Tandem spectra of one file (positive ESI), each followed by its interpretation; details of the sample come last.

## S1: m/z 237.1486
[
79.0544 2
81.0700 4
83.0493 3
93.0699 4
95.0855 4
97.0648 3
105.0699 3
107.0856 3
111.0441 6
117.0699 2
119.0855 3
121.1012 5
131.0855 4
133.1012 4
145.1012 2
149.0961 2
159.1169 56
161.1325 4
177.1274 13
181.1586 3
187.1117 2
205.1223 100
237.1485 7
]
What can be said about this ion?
The ion is C14H21O3+. Confidence 1.00. Eluted at 8.7 min.
Fragment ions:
  m/z 237.1485 C14H21O3+ (precursor)
  m/z 205.1223 C13H17O2+
  m/z 177.1274 C12H17O+
  m/z 161.1325 C12H17+
  m/z 159.1169 C12H15+
  m/z 133.1012 C10H13+
  m/z 131.0855 C10H11+
  m/z 121.1012 C9H13+
  m/z 111.0441 C6H7O2+
  m/z 95.0855 C7H11+

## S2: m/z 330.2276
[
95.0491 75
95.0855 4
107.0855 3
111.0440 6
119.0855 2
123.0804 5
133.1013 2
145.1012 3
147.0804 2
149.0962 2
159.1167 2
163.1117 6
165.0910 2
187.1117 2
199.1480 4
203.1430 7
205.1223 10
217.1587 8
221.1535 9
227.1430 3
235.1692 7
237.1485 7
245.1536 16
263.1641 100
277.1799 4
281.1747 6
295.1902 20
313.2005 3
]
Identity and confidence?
The ion is C17H32NO5+. Confidence 1.00. Eluted at 8.7 min.
Fragment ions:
  m/z 295.1902 C17H27O4+
  m/z 281.1747 C16H25O4+
  m/z 277.1799 C17H25O3+
  m/z 263.1641 C16H23O3+
  m/z 245.1536 C16H21O2+
  m/z 237.1485 C14H21O3+
  m/z 235.1692 C15H23O2+
  m/z 221.1535 C14H21O2+
  m/z 217.1587 C15H21O+
  m/z 203.1430 C14H19O+
  m/z 163.1117 C11H15O+
  m/z 123.0804 C8H11O+
  m/z 111.0440 C6H7O2+
  m/z 95.0491 C6H7O+

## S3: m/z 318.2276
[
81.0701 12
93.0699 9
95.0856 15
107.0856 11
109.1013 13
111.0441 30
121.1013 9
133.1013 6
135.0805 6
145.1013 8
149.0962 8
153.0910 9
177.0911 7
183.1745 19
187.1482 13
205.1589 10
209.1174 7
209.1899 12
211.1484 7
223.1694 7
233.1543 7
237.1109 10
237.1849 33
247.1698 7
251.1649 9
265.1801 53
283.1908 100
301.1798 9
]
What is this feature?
Ion C16H32NO5+, likely [M+NH4]+ of C16H28O5; structure open. Confidence 0.97. Eluted at 8.7 min.
Fragment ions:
  m/z 283.1908 C16H27O4+
  m/z 265.1801 C16H25O3+
  m/z 251.1649 C15H23O3+
  m/z 247.1698 C16H23O2+
  m/z 237.1849 C15H25O2+
  m/z 233.1543 C15H21O2+
  m/z 223.1694 C14H23O2+
  m/z 209.1899 C14H25O+
  m/z 205.1589 C14H21O+
  m/z 187.1482 C14H19+
  m/z 183.1745 C12H23O+
  m/z 153.0910 C9H13O2+
  m/z 149.0962 C10H13O+
  m/z 145.1013 C11H13+
  m/z 135.0805 C9H11O+
  m/z 133.1013 C10H13+
  m/z 121.1013 C9H13+
  m/z 111.0441 C6H7O2+
  m/z 109.1013 C8H13+
  m/z 107.0856 C8H11+
  m/z 95.0856 C7H11+
  m/z 93.0699 C7H9+
  m/z 81.0701 C6H9+
Structure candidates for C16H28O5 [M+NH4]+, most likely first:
  O=C(O)CCCCCCCCCCCC(=O)CCC(=O)O (in silico) 7%
  3-oxohexadecanedioic acid, O=C(O)CCCCCCCCCCCCC(=O)CC(=O)O 6%
  5-oxohexadecanedioic acid, O=C(O)CCCCCCCCCCC(=O)CCCC(=O)O 5%
  something else 82%

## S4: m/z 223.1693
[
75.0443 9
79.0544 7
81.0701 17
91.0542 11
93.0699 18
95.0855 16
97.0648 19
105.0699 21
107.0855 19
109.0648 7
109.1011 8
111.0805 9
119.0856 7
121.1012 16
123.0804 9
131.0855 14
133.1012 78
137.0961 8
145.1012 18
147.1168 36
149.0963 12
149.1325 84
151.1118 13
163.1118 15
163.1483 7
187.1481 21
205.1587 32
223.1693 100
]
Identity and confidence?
The ion is C14H23O2+. Confidence 1.00. Eluted at 8.7 min.
Fragment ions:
  m/z 223.1693 C14H23O2+ (precursor)
  m/z 205.1587 C14H21O+
  m/z 187.1481 C14H19+
  m/z 163.1483 C12H19+
  m/z 163.1118 C11H15O+
  m/z 151.1118 C10H15O+
  m/z 149.1325 C11H17+
  m/z 149.0963 C10H13O+
  m/z 147.1168 C11H15+
  m/z 145.1012 C11H13+
  m/z 137.0961 C9H13O+
  m/z 133.1012 C10H13+
  m/z 123.0804 C8H11O+
  m/z 121.1012 C9H13+
  m/z 119.0856 C9H11+
  m/z 111.0805 C7H11O+
  m/z 109.1011 C8H13+
  m/z 109.0648 C7H9O+
  m/z 107.0855 C8H11+
  m/z 105.0699 C8H9+
  m/z 97.0648 C6H9O+
  m/z 95.0855 C7H11+
  m/z 93.0699 C7H9+
  m/z 91.0542 C7H7+
  m/z 81.0701 C6H9+
  m/z 79.0544 C6H7+
  m/z 75.0443 C3H7O2+

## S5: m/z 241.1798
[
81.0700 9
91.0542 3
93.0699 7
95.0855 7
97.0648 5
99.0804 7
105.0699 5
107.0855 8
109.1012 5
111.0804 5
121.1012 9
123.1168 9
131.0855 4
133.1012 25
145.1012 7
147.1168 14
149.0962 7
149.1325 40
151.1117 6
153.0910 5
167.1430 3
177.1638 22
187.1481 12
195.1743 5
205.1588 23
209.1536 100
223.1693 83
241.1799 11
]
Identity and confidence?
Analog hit: FA 18:2;O | [M+H]+ | delta -56.0626 | -C4H8. That gives C14H24O3 ([M+H]+). The link is tentative. Eluted at 8.7 min.
Fragment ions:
  m/z 241.1799 C14H25O3+ (precursor)
  m/z 223.1693 C14H23O2+
  m/z 209.1536 C13H21O2+
  m/z 205.1588 C14H21O+
  m/z 195.1743 C13H23O+
  m/z 187.1481 C14H19+
  m/z 177.1638 C13H21+
  m/z 167.1430 C11H19O+
  m/z 153.0910 C9H13O2+
  m/z 151.1117 C10H15O+
  m/z 149.1325 C11H17+
  m/z 147.1168 C11H15+
  m/z 145.1012 C11H13+
  m/z 131.0855 C10H11+
  m/z 123.1168 C9H15+
  m/z 121.1012 C9H13+
  m/z 111.0804 C7H11O+
  m/z 109.1012 C8H13+
  m/z 107.0855 C8H11+
  m/z 105.0699 C8H9+
  m/z 99.0804 C6H11O+
  m/z 97.0648 C6H9O+
  m/z 95.0855 C7H11+
  m/z 93.0699 C7H9+
  m/z 91.0542 C7H7+
  m/z 81.0700 C6H9+

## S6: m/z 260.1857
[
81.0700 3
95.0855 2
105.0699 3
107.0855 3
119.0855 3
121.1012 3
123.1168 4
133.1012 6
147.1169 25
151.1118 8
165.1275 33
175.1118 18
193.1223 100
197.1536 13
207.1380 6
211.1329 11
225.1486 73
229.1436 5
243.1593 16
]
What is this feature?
The ion is C13H26NO4+. Confidence 1.00. Eluted at 8.7 min.
Fragment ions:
  m/z 243.1593 C13H23O4+
  m/z 229.1436 C12H21O4+
  m/z 225.1486 C13H21O3+
  m/z 211.1329 C12H19O3+
  m/z 207.1380 C13H19O2+
  m/z 197.1536 C12H21O2+
  m/z 193.1223 C12H17O2+
  m/z 175.1118 C12H15O+
  m/z 165.1275 C11H17O+
  m/z 151.1118 C10H15O+
  m/z 147.1169 C11H15+
  m/z 133.1012 C10H13+
  m/z 123.1168 C9H15+

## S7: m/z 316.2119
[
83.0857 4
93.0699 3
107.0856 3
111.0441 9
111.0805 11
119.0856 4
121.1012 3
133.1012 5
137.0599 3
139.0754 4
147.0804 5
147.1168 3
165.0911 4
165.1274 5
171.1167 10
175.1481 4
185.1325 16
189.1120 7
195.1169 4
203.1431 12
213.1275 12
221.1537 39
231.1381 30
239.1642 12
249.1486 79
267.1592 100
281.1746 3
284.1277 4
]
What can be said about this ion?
The ion is C16H30NO5+. Confidence 1.00. Eluted at 8.7 min.
Fragment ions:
  m/z 267.1592 C15H23O4+
  m/z 249.1486 C15H21O3+
  m/z 239.1642 C14H23O3+
  m/z 231.1381 C15H19O2+
  m/z 221.1537 C14H21O2+
  m/z 213.1275 C15H17O+
  m/z 203.1431 C14H19O+
  m/z 189.1120 C9H17O4+
  m/z 185.1325 C14H17+
  m/z 175.1481 C13H19+
  m/z 171.1167 C13H15+
  m/z 165.1274 C11H17O+
  m/z 165.0911 C10H13O2+
  m/z 147.0804 C10H11O+
  m/z 139.0754 C8H11O2+
  m/z 133.1012 C10H13+
  m/z 119.0856 C9H11+
  m/z 111.0805 C7H11O+
  m/z 111.0441 C6H7O2+
  m/z 83.0857 C6H11+

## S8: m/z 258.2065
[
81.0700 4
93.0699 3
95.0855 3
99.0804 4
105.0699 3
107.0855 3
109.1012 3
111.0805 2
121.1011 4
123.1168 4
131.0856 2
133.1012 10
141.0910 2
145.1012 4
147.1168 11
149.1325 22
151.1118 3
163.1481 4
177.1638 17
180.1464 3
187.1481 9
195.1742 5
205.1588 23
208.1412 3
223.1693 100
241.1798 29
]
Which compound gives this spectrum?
Ion C14H28NO3+, likely [M+NH4]+ of C14H24O3; structure open. Confidence 0.98. Eluted at 8.7 min.
Fragment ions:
  m/z 241.1798 C14H25O3+
  m/z 223.1693 C14H23O2+
  m/z 205.1588 C14H21O+
  m/z 195.1742 C13H23O+
  m/z 187.1481 C14H19+
  m/z 177.1638 C13H21+
  m/z 149.1325 C11H17+
  m/z 147.1168 C11H15+
  m/z 145.1012 C11H13+
  m/z 133.1012 C10H13+
  m/z 123.1168 C9H15+
  m/z 81.0700 C6H9+

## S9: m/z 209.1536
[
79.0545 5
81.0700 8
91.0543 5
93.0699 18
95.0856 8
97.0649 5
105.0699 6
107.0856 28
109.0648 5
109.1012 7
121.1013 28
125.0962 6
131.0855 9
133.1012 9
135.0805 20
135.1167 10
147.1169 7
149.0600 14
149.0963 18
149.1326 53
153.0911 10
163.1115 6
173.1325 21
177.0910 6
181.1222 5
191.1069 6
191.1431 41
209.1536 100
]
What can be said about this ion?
The ion is C13H21O2+. Confidence 1.00. Eluted at 8.7 min.
Fragment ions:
  m/z 209.1536 C13H21O2+ (precursor)
  m/z 191.1431 C13H19O+
  m/z 181.1222 C11H17O2+
  m/z 173.1325 C13H17+
  m/z 163.1115 C11H15O+
  m/z 153.0911 C9H13O2+
  m/z 149.1326 C11H17+
  m/z 149.0963 C10H13O+
  m/z 147.1169 C11H15+
  m/z 135.1167 C10H15+
  m/z 135.0805 C9H11O+
  m/z 133.1012 C10H13+
  m/z 131.0855 C10H11+
  m/z 125.0962 C8H13O+
  m/z 121.1013 C9H13+
  m/z 109.1012 C8H13+
  m/z 109.0648 C7H9O+
  m/z 107.0856 C8H11+
  m/z 105.0699 C8H9+
  m/z 97.0649 C6H9O+
  m/z 95.0856 C7H11+
  m/z 93.0699 C7H9+
  m/z 91.0543 C7H7+
  m/z 81.0700 C6H9+
  m/z 79.0545 C6H7+

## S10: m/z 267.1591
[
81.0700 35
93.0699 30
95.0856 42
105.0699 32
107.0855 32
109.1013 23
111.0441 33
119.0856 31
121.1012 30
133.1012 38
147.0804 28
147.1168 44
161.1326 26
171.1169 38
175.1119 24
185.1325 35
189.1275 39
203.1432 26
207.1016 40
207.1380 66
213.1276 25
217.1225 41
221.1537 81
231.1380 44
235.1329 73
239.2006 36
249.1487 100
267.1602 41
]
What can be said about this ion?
The ion is C15H23O4+. Confidence 1.00. Eluted at 8.7 min.
Fragment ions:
  m/z 267.1602 C15H23O4+ (precursor)
  m/z 249.1487 C15H21O3+
  m/z 235.1329 C14H19O3+
  m/z 231.1380 C15H19O2+
  m/z 221.1537 C14H21O2+
  m/z 217.1225 C14H17O2+
  m/z 213.1276 C15H17O+
  m/z 207.1380 C13H19O2+
  m/z 207.1016 C12H15O3+
  m/z 203.1432 C14H19O+
  m/z 189.1275 C13H17O+
  m/z 185.1325 C14H17+
  m/z 175.1119 C12H15O+
  m/z 171.1169 C13H15+
  m/z 161.1326 C12H17+
  m/z 147.1168 C11H15+
  m/z 147.0804 C10H11O+
  m/z 133.1012 C10H13+
  m/z 121.1012 C9H13+
  m/z 119.0856 C9H11+
  m/z 111.0441 C6H7O2+
  m/z 109.1013 C8H13+
  m/z 107.0855 C8H11+
  m/z 105.0699 C8H9+
  m/z 95.0856 C7H11+
  m/z 93.0699 C7H9+
  m/z 81.0700 C6H9+

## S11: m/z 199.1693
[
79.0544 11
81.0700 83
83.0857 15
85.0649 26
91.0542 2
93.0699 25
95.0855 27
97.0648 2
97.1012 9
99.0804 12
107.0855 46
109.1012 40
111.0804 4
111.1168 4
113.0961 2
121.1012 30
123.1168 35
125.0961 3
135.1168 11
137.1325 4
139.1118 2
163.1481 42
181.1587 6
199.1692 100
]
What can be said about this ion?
The ion is C12H23O2+. Confidence 1.00. Eluted at 8.8 min.
Fragment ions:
  m/z 199.1692 C12H23O2+ (precursor)
  m/z 181.1587 C12H21O+
  m/z 163.1481 C12H19+
  m/z 137.1325 C10H17+
  m/z 135.1168 C10H15+
  m/z 125.0961 C8H13O+
  m/z 123.1168 C9H15+
  m/z 121.1012 C9H13+
  m/z 111.1168 C8H15+
  m/z 111.0804 C7H11O+
  m/z 109.1012 C8H13+
  m/z 107.0855 C8H11+
  m/z 99.0804 C6H11O+
  m/z 97.1012 C7H13+
  m/z 95.0855 C7H11+
  m/z 93.0699 C7H9+
  m/z 85.0649 C5H9O+
  m/z 83.0857 C6H11+
  m/z 81.0700 C6H9+
  m/z 79.0544 C6H7+

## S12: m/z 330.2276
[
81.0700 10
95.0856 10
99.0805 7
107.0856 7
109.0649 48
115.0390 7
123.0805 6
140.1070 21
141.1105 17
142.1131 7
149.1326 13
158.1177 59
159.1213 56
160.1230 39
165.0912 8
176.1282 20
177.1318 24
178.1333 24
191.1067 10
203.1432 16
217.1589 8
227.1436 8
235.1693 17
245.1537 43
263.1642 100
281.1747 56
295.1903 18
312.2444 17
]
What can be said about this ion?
The ion is C17H32NO5+. Confidence 0.96. Eluted at 8.8 min.
Fragment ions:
  m/z 295.1903 C17H27O4+
  m/z 281.1747 C16H25O4+
  m/z 263.1642 C16H23O3+
  m/z 245.1537 C16H21O2+
  m/z 235.1693 C15H23O2+
  m/z 227.1436 C16H19O+
  m/z 217.1589 C15H21O+
  m/z 203.1432 C14H19O+
  m/z 176.1282 C8H18NO3+
  m/z 165.0912 C10H13O2+
  m/z 158.1177 C8H16NO2+
  m/z 149.1326 C11H17+
  m/z 123.0805 C8H11O+
  m/z 115.0390 C5H7O3+
  m/z 109.0649 C7H9O+
  m/z 107.0856 C8H11+
  m/z 99.0805 C6H11O+
  m/z 95.0856 C7H11+
  m/z 81.0700 C6H9+

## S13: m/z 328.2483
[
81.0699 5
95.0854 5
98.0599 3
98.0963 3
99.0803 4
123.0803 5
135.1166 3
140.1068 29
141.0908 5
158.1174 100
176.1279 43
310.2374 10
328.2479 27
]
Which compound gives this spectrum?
[M+H]+ of C18H33NO4; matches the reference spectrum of OC1CC(=O)OC(C)CCCCCCCC(=O)NC1CC(C)C. Regioisomers cannot be ruled out by MS2. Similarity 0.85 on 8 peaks. Eluted at 8.8 min.
Fragment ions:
  m/z 328.2479 C18H34NO4+ (precursor)
  m/z 310.2374 C18H32NO3+
  m/z 176.1279 C8H18NO3+
  m/z 158.1174 C8H16NO2+
  m/z 140.1068 C8H14NO+
  m/z 135.1166 C10H15+
  m/z 123.0803 C8H11O+

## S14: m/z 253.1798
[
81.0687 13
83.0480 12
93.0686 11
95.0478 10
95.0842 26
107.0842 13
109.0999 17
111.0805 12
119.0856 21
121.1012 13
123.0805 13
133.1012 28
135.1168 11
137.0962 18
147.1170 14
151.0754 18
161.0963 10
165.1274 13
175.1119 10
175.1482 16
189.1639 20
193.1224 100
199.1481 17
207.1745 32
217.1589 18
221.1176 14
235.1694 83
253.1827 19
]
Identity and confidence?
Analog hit: parthenolide | C=C1C(=O)OC2C1CCC(C)=CCCC1(C)OC21 | [M+H]+ | delta +4.0313 | +H4. Likely C15H24O3, observed as [M+H]+. The link is tentative. Eluted at 8.8 min.
Fragment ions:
  m/z 253.1827 C15H25O3+ (precursor)
  m/z 235.1694 C15H23O2+
  m/z 217.1589 C15H21O+
  m/z 207.1745 C14H23O+
  m/z 199.1481 C15H19+
  m/z 193.1224 C12H17O2+
  m/z 189.1639 C14H21+
  m/z 175.1482 C13H19+
  m/z 175.1119 C12H15O+
  m/z 165.1274 C11H17O+
  m/z 151.0754 C9H11O2+
  m/z 147.1170 C11H15+
  m/z 137.0962 C9H13O+
  m/z 135.1168 C10H15+
  m/z 133.1012 C10H13+
  m/z 123.0805 C8H11O+
  m/z 121.1012 C9H13+
  m/z 119.0856 C9H11+

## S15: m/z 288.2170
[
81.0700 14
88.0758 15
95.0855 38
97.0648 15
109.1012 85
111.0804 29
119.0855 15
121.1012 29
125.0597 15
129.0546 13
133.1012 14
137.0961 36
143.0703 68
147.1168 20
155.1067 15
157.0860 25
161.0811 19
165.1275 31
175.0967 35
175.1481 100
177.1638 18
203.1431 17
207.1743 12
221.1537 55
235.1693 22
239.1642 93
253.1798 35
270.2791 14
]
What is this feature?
The ion is C15H30NO4+. Confidence 1.00. Eluted at 8.8 min.
Fragment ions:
  m/z 253.1798 C15H25O3+
  m/z 239.1642 C14H23O3+
  m/z 235.1693 C15H23O2+
  m/z 221.1537 C14H21O2+
  m/z 207.1743 C14H23O+
  m/z 203.1431 C14H19O+
  m/z 177.1638 C13H21+
  m/z 175.1481 C13H19+
  m/z 175.0967 C8H15O4+
  m/z 161.0811 C7H13O4+
  m/z 157.0860 C8H13O3+
  m/z 155.1067 C9H15O2+
  m/z 147.1168 C11H15+
  m/z 143.0703 C7H11O3+
  m/z 137.0961 C9H13O+
  m/z 133.1012 C10H13+
  m/z 129.0546 C6H9O3+
  m/z 125.0597 C7H9O2+
  m/z 121.1012 C9H13+
  m/z 119.0855 C9H11+
  m/z 111.0804 C7H11O+
  m/z 109.1012 C8H13+
  m/z 97.0648 C6H9O+
  m/z 95.0855 C7H11+
  m/z 81.0700 C6H9+

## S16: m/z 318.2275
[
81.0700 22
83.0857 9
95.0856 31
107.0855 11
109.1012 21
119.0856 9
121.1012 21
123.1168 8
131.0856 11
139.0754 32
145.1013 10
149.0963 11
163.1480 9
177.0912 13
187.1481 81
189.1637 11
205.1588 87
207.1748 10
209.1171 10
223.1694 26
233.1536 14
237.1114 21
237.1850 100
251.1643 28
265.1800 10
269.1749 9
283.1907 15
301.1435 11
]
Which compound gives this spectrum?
Ion C16H32NO5+, likely [M+NH4]+ of C16H28O5; structure open. Confidence 0.97. Eluted at 8.8 min.
Fragment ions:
  m/z 283.1907 C16H27O4+
  m/z 269.1749 C15H25O4+
  m/z 265.1800 C16H25O3+
  m/z 251.1643 C15H23O3+
  m/z 237.1850 C15H25O2+
  m/z 233.1536 C15H21O2+
  m/z 223.1694 C14H23O2+
  m/z 207.1748 C14H23O+
  m/z 205.1588 C14H21O+
  m/z 189.1637 C14H21+
  m/z 187.1481 C14H19+
  m/z 163.1480 C12H19+
  m/z 149.0963 C10H13O+
  m/z 145.1013 C11H13+
  m/z 139.0754 C8H11O2+
  m/z 131.0856 C10H11+
  m/z 123.1168 C9H15+
  m/z 121.1012 C9H13+
  m/z 119.0856 C9H11+
  m/z 109.1012 C8H13+
  m/z 107.0855 C8H11+
  m/z 95.0856 C7H11+
  m/z 83.0857 C6H11+
  m/z 81.0700 C6H9+

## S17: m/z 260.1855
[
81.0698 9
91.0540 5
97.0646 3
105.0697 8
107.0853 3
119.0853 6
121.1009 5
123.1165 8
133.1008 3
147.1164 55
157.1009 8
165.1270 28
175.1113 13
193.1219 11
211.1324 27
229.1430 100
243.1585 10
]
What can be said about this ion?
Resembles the [M+H]+ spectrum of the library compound (NC(CCCCCC(=O)O)CCCCC(=O)O, m/z 246.1700); the precursor differs by +CH2. So [M+H]+ of C13H25NO4. The scaffold is a hypothesis. Eluted at 8.8 min.
Fragment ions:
  m/z 243.1585 C13H23O4+
  m/z 229.1430 C12H21O4+
  m/z 211.1324 C12H19O3+
  m/z 193.1219 C12H17O2+
  m/z 175.1113 C12H15O+
  m/z 165.1270 C11H17O+
  m/z 157.1009 C12H13+
  m/z 147.1164 C11H15+
  m/z 133.1008 C10H13+
  m/z 123.1165 C9H15+
  m/z 121.1009 C9H13+
  m/z 119.0853 C9H11+
  m/z 107.0853 C8H11+
  m/z 105.0697 C8H9+
  m/z 97.0646 C6H9O+
  m/z 91.0540 C7H7+
  m/z 81.0698 C6H9+

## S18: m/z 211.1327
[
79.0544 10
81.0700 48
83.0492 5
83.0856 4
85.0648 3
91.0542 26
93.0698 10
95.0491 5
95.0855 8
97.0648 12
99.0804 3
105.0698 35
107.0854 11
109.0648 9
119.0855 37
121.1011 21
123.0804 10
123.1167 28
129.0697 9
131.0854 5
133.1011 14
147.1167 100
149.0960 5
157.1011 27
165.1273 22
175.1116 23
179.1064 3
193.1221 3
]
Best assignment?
The ion is C12H19O3+. Confidence 1.00. Eluted at 8.8 min.
Fragment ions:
  m/z 175.1116 C12H15O+
  m/z 165.1273 C11H17O+
  m/z 157.1011 C12H13+
  m/z 149.0960 C10H13O+
  m/z 147.1167 C11H15+
  m/z 133.1011 C10H13+
  m/z 131.0854 C10H11+
  m/z 129.0697 C10H9+
  m/z 123.1167 C9H15+
  m/z 123.0804 C8H11O+
  m/z 121.1011 C9H13+
  m/z 119.0855 C9H11+
  m/z 109.0648 C7H9O+
  m/z 107.0854 C8H11+
  m/z 105.0698 C8H9+
  m/z 97.0648 C6H9O+
  m/z 95.0855 C7H11+
  m/z 95.0491 C6H7O+
  m/z 93.0698 C7H9+
  m/z 91.0542 C7H7+
  m/z 83.0856 C6H11+
  m/z 83.0492 C5H7O+
  m/z 81.0700 C6H9+
  m/z 79.0544 C6H7+

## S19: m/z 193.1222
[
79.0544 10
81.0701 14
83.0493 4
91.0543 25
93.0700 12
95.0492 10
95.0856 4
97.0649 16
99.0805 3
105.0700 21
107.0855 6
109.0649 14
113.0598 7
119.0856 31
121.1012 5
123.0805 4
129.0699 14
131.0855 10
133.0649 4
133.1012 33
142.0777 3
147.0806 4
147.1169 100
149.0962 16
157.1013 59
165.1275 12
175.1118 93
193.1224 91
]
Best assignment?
The ion is C12H17O2+. Confidence 1.00. May be an in-source fragment of S14. Eluted at 8.8 min.
Fragment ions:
  m/z 193.1224 C12H17O2+ (precursor)
  m/z 175.1118 C12H15O+
  m/z 165.1275 C11H17O+
  m/z 157.1013 C12H13+
  m/z 149.0962 C10H13O+
  m/z 147.1169 C11H15+
  m/z 147.0806 C10H11O+
  m/z 133.1012 C10H13+
  m/z 131.0855 C10H11+
  m/z 129.0699 C10H9+
  m/z 121.1012 C9H13+
  m/z 119.0856 C9H11+
  m/z 113.0598 C6H9O2+
  m/z 109.0649 C7H9O+
  m/z 107.0855 C8H11+
  m/z 105.0700 C8H9+
  m/z 97.0649 C6H9O+
  m/z 95.0856 C7H11+
  m/z 95.0492 C6H7O+
  m/z 93.0700 C7H9+
  m/z 91.0543 C7H7+
  m/z 81.0701 C6H9+
  m/z 79.0544 C6H7+

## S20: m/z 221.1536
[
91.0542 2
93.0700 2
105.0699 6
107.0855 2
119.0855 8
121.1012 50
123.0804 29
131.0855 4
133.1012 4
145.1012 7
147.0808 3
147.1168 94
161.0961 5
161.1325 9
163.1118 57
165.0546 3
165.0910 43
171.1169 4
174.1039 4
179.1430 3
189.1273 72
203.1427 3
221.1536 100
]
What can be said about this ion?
The ion is C14H21O2+. May be an in-source fragment. Confidence 1.00. Eluted at 8.9 min.
Fragment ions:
  m/z 221.1536 C14H21O2+ (precursor)
  m/z 189.1273 C13H17O+
  m/z 171.1169 C13H15+
  m/z 165.0910 C10H13O2+
  m/z 163.1118 C11H15O+
  m/z 161.1325 C12H17+
  m/z 161.0961 C11H13O+
  m/z 147.1168 C11H15+
  m/z 145.1012 C11H13+
  m/z 133.1012 C10H13+
  m/z 131.0855 C10H11+
  m/z 123.0804 C8H11O+
  m/z 121.1012 C9H13+
  m/z 119.0855 C9H11+
  m/z 105.0699 C8H9+

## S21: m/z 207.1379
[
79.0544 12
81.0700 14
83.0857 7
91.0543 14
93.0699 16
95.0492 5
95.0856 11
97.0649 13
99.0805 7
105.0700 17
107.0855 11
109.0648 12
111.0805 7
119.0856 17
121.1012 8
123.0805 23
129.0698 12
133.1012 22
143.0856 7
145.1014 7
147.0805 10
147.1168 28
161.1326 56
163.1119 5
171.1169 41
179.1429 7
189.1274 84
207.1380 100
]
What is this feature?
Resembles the [M+H]+ spectrum of Valerenic acid (CC(=CC1CCC(C)C2CCC(C)=C12)C(=O)O, m/z 235.1693); the precursor differs by -C2H4. That gives C13H18O2 ([M+H]+). Treat the relationship as a lead only. Eluted at 8.9 min.
Fragment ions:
  m/z 207.1380 C13H19O2+ (precursor)
  m/z 189.1274 C13H17O+
  m/z 171.1169 C13H15+
  m/z 161.1326 C12H17+
  m/z 147.1168 C11H15+
  m/z 147.0805 C10H11O+
  m/z 145.1014 C11H13+
  m/z 143.0856 C11H11+
  m/z 133.1012 C10H13+
  m/z 129.0698 C10H9+
  m/z 123.0805 C8H11O+
  m/z 121.1012 C9H13+
  m/z 119.0856 C9H11+
  m/z 111.0805 C7H11O+
  m/z 109.0648 C7H9O+
  m/z 107.0855 C8H11+
  m/z 105.0700 C8H9+
  m/z 97.0649 C6H9O+
  m/z 95.0856 C7H11+
  m/z 95.0492 C6H7O+
  m/z 93.0699 C7H9+
  m/z 91.0543 C7H7+
  m/z 83.0857 C6H11+
  m/z 81.0700 C6H9+
  m/z 79.0544 C6H7+

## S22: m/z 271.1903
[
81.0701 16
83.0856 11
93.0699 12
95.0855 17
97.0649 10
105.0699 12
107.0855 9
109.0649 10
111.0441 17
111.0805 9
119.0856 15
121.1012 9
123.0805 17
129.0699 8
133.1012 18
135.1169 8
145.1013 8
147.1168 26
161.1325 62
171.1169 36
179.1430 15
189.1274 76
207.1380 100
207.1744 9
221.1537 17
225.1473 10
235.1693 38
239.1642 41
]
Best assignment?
Ion C15H27O4+, likely [M+H]+ of C15H26O4; structure open. Confidence 0.91. Eluted at 8.9 min.
Fragment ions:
  m/z 239.1642 C14H23O3+
  m/z 235.1693 C15H23O2+
  m/z 221.1537 C14H21O2+
  m/z 207.1744 C14H23O+
  m/z 207.1380 C13H19O2+
  m/z 189.1274 C13H17O+
  m/z 179.1430 C12H19O+
  m/z 171.1169 C13H15+
  m/z 161.1325 C12H17+
  m/z 147.1168 C11H15+
  m/z 145.1013 C11H13+
  m/z 135.1169 C10H15+
  m/z 133.1012 C10H13+
  m/z 129.0699 C10H9+
  m/z 123.0805 C8H11O+
  m/z 121.1012 C9H13+
  m/z 119.0856 C9H11+
  m/z 111.0805 C7H11O+
  m/z 111.0441 C6H7O2+
  m/z 109.0649 C7H9O+
  m/z 107.0855 C8H11+
  m/z 105.0699 C8H9+
  m/z 97.0649 C6H9O+
  m/z 95.0855 C7H11+
  m/z 93.0699 C7H9+
  m/z 83.0856 C6H11+
  m/z 81.0701 C6H9+

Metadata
Source given for the study: Ocean Environmental Samples
Acquired on: Q Exactive
Method: Q Exactive LC-MS
Study: 220420 PlumesBlooms EnvMetabOrbi
Accession: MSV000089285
